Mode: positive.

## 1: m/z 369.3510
95.0856	6	C7H11+
109.1012	7	C8H13+
123.1168	4	C9H15+
135.1168	11	C10H15+
147.1168	14	C11H15+
149.1323	6	C11H17+
161.1324	14	C12H17+
175.1479	6	C13H19+ loss of C14H26
189.1635	5	C14H21+ loss of C13H24
203.1790	4	C15H23+ loss of C12H22
215.1790	5	C16H23+ loss of C11H22
233.2259	4	C17H29+ loss of C10H16
243.2104	6	C18H27+ loss of C9H18
257.2262	4	C19H29+ loss of C8H16
259.2417	6	C19H31+ loss of C8H14
273.2576	3	C20H33+ loss of C7H12
287.2733	4	C21H35+ loss of C6H10
369.3517	100	precursor
ID: Composition C27H45+; not identified further. Class: Steroids and steroid derivatives. tR 73.0 min.

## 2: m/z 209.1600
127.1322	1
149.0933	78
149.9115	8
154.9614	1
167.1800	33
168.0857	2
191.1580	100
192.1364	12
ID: Unassigned. tR 83.9 min.

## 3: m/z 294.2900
98.0964	4
99.0919	2
100.1122	3
135.0808	2
138.1276	3
139.1310	2
140.1434	100	C9H18N+ loss of C9H18N2
153.1391	2
164.1424	2
165.1465	3
167.1301	2
180.1745	20	C12H22N+ loss of C6H14N2
182.1901	41	C12H24N+ loss of C6H12N2
195.1853	66	C12H23N2+ loss of C6H13N
197.2010	3
237.1963	3
237.2321	29	C15H29N2+ loss of C3H7N
294.2917	85	precursor
ID: C18H36N3+; most likely C18H35N3 as [M+H]+. No structure assigned. tR 82.3 min.

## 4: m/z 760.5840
184.0751	100	C12H10NO+
281.1404	7
282.2403	4
283.1595	3
357.2310	2
431.2228	4
496.6055	3
503.3306	5
504.3320	5
505.2895	7	C25H46O8P+
524.8257	6
547.6116	2
675.2527	3
700.6390	4
702.0529	4
702.7675	5
742.7646	11
743.8110	7
ID: Lipid: PC 34:1 (C42H82NO8P, [M+H]+). tR 81.2 min.

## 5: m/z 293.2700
98.0965	25	C6H12N+ loss of C11H21N3
124.1121	64	C8H14N+ loss of C9H19N3
138.1277	87	C9H16N+ loss of C8H17N3
139.1228	12	C8H15N2+ loss of C9H18N2
140.1434	17	C9H18N+ loss of C8H15N3
141.1389	14	C8H17N2+ loss of C9H16N2
153.1385	58	C9H17N2+ loss of C8H16N2
164.1434	93	C11H18N+ loss of C6H15N3
178.1590	51	C12H20N+ loss of C5H13N3
179.1539	17	C11H19N2+ loss of C6H14N2
181.1694	14	C11H21N2+ loss of C6H12N2
193.1693	16	C12H21N2+ loss of C5H12N2
221.2010	48	C14H25N2+ loss of C3H8N2
233.2016	11	C15H25N2+ loss of C2H8N2
236.2123	100	C14H26N3+ loss of C3H7N
250.2276	40	C15H28N3+ loss of C2H5N
275.1983	9
276.2440	23	C17H30N3+ loss of NH3
ID: C17H33N4+; most likely C17H32N4 as [M+H]+. No structure assigned. tR 89.3 min.

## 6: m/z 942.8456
91.0543	18	C7H7+
93.0700	40	C7H9+
95.0856	100	C7H11+
97.1013	42	C7H13+
105.0699	13	C8H9+
107.0856	34	C8H11+
109.1012	76	C8H13+
111.1169	21	C8H15+
121.1011	50	C9H13+
123.1169	32	C9H15+
133.1010	12	C10H13+
135.1168	45	C10H15+
137.1325	14	C10H17+
149.1325	16	C11H17+
191.1795	11	C14H23+
605.5493	13	C39H73O4+
641.5524	14	C42H73O4+
643.5651	23	C42H75O4+
ID: triacylglycerol; TG 57:4; C60H108O6; [M+NH4]+. tR 72.1 min.

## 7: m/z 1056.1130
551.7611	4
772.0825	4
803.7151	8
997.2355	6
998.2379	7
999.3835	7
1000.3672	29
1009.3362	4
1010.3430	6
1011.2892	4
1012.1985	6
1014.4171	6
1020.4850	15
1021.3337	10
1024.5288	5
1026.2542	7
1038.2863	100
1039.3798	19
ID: Unassigned. tR 75.1 min.

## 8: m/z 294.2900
98.0964	2
99.0918	2
100.1119	2
124.1116	2
125.1157	1
138.1272	3	C9H16N+ loss of C9H20N2
140.1434	74	C9H18N+ loss of C9H18N2
141.1375	1
155.1544	2
165.1465	2
167.1301	2
180.1745	19	C12H22N+ loss of C6H14N2
182.1902	33	C12H24N+ loss of C6H12N2
195.1852	51	C12H23N2+ loss of C6H13N
197.2008	5	C12H25N2+ loss of C6H11N
234.1858	1
237.2318	19	C15H29N2+ loss of C3H7N
294.2912	100	precursor
ID: C18H36N3+; most likely C18H35N3 as [M+H]+. No structure assigned. tR 83.5 min.

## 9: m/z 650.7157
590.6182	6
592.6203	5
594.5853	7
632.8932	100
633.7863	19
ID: No confident match or formula. tR 78.7 min.

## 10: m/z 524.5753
142.1589	2
160.1697	1
268.2998	8	C18H38N+
272.2949	1
296.3310	9	C20H42N+
300.3265	1
328.3572	2
338.3780	11	C23H48N+ loss of C12H26O
352.3939	2
356.3887	62	C23H50NO+ loss of C12H24
366.4095	5	C25H52N+ loss of C10H22O
370.4048	2
394.4422	1
398.4345	1
408.4551	2
436.4884	2
506.5655	5	C35H72N+ loss of H2O
524.5760	100	precursor
ID: Composition C35H74NO+; not identified further. tR 72.8 min.

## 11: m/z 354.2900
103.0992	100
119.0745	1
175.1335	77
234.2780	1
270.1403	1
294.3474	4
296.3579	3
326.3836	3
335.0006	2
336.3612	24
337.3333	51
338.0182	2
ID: No confident match or formula. tR 83.3 min.

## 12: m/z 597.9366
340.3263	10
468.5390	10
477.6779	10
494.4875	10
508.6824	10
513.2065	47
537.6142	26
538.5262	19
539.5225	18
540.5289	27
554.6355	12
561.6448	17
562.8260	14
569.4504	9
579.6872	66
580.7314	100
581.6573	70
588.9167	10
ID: Unknown. tR 81.2 min.

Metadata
Source: Homo sapiens
MS platform: LTQ Orbitrap Velos
Study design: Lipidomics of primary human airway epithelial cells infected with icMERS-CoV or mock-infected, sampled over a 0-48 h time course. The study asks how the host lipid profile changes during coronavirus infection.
This injection: treatment: icMERS-CoV infection; method: lipidomics LC-MS/MS positive mode, HSS T3 column, LTQ Orbitrap Velos; time: 36 h; material: primary human airway epithelial cells
Title: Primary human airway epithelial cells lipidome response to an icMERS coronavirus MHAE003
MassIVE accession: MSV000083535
